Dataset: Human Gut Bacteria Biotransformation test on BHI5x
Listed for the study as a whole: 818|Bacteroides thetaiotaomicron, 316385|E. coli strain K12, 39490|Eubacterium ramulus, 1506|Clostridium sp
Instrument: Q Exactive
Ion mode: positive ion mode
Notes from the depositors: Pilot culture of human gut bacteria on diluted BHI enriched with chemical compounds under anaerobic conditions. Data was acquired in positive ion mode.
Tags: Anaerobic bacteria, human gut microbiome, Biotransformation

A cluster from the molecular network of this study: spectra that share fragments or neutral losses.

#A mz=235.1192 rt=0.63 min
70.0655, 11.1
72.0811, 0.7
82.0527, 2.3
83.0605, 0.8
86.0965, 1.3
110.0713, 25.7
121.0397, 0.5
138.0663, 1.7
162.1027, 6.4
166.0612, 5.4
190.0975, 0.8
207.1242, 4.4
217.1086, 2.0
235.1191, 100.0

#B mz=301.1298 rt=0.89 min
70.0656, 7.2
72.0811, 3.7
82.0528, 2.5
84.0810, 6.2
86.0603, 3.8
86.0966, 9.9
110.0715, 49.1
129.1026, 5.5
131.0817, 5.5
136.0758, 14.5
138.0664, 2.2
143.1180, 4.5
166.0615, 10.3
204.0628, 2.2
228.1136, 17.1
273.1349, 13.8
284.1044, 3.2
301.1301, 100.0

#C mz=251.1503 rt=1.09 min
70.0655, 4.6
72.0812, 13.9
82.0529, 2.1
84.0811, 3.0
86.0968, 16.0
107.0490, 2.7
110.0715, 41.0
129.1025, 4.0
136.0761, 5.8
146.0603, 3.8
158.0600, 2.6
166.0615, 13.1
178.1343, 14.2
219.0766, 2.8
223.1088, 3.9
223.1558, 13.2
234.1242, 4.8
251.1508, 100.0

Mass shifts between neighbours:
A to B: +66.0106, +C4H2O
A to C: +16.0311, +CH4

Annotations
A: Level 2: Cyclo(his-pro) | C11H14N4O2 | [M+H]+ | C1CC2C(=O)NC(Cc3cnc[nH]3)C(=O)N2C1
B: Composition C15H17N4O3+; not identified further.
C: Composition C12H19N4O2+; not identified further.
